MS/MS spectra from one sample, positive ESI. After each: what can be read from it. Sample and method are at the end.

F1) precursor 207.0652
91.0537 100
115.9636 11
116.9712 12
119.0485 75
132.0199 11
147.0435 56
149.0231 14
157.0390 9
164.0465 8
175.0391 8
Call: Composition C11H11O4+; not identified further. Likely class: Cinnamic acids and derivatives. Estimated probability 1.00. RT 11.9 min.

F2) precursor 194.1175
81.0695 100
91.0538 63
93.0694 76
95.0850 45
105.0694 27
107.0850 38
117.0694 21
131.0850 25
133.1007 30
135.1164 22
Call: Composition C11H16NO2+; not identified further. Estimated probability 1.00. RT 11.9 min.

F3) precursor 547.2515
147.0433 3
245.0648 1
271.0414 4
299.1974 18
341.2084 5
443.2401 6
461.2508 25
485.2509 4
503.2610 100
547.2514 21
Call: Likely formula C27H40O10 ([M+Na]+, ion C27H40NaO10+). Estimated probability 0.98. RT 12.0 min.

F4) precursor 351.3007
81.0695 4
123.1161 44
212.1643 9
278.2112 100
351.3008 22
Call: Likely formula C21H38N2O2 ([M+H]+, ion C21H39N2O2+). Estimated probability 0.94. RT 12.1 min.
Structure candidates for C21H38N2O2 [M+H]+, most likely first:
  CCCCCCCCC1CC(=O)N(C2CC(C)(C)NC(C)(C)C2)C1=O, p=23%
  CCC1C(=O)N(C2CC(C)(C)NC(C)(C)C2)C(=O)C1C(C)(CC)CC, p=5%
  CCC(C)(C)CC1C(=O)N(C2CC(C)(C)NC(C)(C)C2)C(=O)C1(C)C, p=4%
  something else, p=68%

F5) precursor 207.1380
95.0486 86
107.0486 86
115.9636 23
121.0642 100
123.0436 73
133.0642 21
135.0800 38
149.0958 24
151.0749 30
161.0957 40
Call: Composition C13H19O2+; not identified further. Estimated probability 0.99. RT 12.2 min.

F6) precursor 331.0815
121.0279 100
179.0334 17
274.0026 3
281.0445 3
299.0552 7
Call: Composition C17H15O7+; not identified further. Estimated probability 1.00. RT 12.2 min.

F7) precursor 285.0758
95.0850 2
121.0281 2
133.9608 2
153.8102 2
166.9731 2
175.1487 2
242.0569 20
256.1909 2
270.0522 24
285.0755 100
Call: Likely formula C16H12O5 ([M+H]+, ion C16H13O5+). Estimated probability 0.96. RT 12.2 min.
Structure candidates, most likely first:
  Obtusifolin, COc1c(O)c(C)cc2c1C(=O)c1c(O)cccc1C2=O as [M+H]+, p=18%
  Genkwanin, COc1cc(O)c2c(=O)cc(-c3ccc(O)cc3)oc2c1 as [M+H]+, p=4%
  2-(3-hydroxy-4-methoxyphenyl)chromenylium-5,7-diol, COc1ccc(-c2ccc3c(O)cc(O)cc3[o+]2)cc1O as [M]+, p=4%
  something else, p=74%

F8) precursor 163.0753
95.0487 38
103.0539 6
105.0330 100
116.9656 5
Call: Likely formula C10H10O2 ([M+H]+, ion C10H11O2+). Estimated probability 0.92. RT 12.5 min.
Structure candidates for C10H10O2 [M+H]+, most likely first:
  Benzoylacetone, CC(=O)CC(=O)c1ccccc1, p=37%
  Allyl benzoate, C=CCOC(=O)c1ccccc1, p=9%
  1-(7-methoxycyclohepta-1,3,4,6-tetraen-1-yl)ethanone, COC1=CC=C=CC=C1C(C)=O, p=4%
  something else, p=50%

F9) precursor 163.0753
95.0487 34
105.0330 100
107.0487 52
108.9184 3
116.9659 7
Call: Likely formula C10H10O2 ([M+H]+, ion C10H11O2+). Estimated probability 0.96. RT 12.6 min.
Structure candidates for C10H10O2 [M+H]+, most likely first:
  Benzoylacetone, CC(=O)CC(=O)c1ccccc1, p=34%
  Allyl benzoate, C=CCOC(=O)c1ccccc1, p=12%
  6-prop-2-ynoxycyclohexa-1,3-diene-1-carbaldehyde, C#CCOC1CC=CC=C1C=O, p=4%
  something else, p=50%

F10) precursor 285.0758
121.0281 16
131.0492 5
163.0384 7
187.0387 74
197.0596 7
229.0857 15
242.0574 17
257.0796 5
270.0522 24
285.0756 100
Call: Composition C16H13O5+; not identified further. Estimated probability 1.00. RT 12.6 min.

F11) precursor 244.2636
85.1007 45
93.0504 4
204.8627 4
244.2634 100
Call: Composition C15H34NO+; not identified further. Estimated probability 0.99. RT 12.7 min.

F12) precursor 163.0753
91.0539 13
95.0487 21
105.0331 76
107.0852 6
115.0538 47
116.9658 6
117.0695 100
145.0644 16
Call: Likely formula C10H10O2 ([M+H]+, ion C10H11O2+). Estimated probability 0.77. RT 12.7 min.
Structure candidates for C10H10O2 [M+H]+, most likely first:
  Benzoylacetone, CC(=O)CC(=O)c1ccccc1, p=6%
  4-oxo-4-phenylbutanal, O=CCCC(=O)c1ccccc1, p=3%
  Allyl benzoate, C=CCOC(=O)c1ccccc1, p=3%
  something else, p=88%

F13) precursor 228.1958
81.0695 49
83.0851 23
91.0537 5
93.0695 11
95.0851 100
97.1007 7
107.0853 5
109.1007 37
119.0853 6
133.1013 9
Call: Composition C13H26NO2+; not identified further. Estimated probability 1.00. RT 12.8 min.

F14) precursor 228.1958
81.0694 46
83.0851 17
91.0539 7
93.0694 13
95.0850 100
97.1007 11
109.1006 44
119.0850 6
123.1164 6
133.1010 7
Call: Composition C13H26NO2+; not identified further. Estimated probability 1.00. RT 12.9 min.

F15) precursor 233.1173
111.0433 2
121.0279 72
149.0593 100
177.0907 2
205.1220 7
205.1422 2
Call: Composition C14H17O3+; not identified further. Likely class: Organooxygen compounds. Estimated probability 1.00. RT 12.9 min.

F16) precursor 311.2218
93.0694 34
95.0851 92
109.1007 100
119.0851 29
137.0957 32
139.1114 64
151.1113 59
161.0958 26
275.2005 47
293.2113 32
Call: Composition C18H31O4+; not identified further. Estimated probability 1.00. RT 12.9 min.

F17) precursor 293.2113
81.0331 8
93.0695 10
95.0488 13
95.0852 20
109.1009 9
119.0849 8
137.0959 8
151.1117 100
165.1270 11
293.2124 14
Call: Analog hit: FA 18:3;O | [M+H-H2O]+ | delta +15.9949 | +O. Ion formula C18H29O3+. Treat the relationship as a lead only. Possibly an in-source product of F16. RT 12.9 min.

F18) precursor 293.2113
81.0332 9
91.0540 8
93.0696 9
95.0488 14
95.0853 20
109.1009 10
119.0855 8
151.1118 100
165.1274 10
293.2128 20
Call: Composition C18H29O3+; not identified further. Estimated probability 1.00. RT 13.0 min.

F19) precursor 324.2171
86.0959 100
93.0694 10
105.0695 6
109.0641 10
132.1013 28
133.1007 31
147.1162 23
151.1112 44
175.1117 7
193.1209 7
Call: C18H29NO4, [M+H]+: JA-L-Ile or an isomer (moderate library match). CCC=CCC1C(=O)CCC1CC(=O)NC(C(=O)O)C(C)CC. Belongs to Organic acids and derivatives > Carboxylic acids and derivatives. RT 13.0 min.

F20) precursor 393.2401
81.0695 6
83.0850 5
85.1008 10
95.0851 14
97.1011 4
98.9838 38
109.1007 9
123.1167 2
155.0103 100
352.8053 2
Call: Composition C19H38O6P+; not identified further. Likely class: Glycerophospholipids. Estimated probability 1.00. RT 13.1 min.
Structure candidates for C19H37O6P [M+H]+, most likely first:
  CPA(16:0/0:0), CCCCCCCCCCCCCCCC(=O)OCC1COP(=O)(O)O1, p=30%
  something else, p=70%

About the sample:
Mass spectrometer: Orbitrap Fusion
Study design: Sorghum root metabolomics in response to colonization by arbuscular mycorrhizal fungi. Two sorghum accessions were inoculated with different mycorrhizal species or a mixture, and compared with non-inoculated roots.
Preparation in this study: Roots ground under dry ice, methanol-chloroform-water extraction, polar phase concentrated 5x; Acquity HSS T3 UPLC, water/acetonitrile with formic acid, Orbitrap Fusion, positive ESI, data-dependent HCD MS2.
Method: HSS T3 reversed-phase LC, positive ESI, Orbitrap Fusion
Run type: pooled QC
Dataset: Sorghum Root Metabolomics
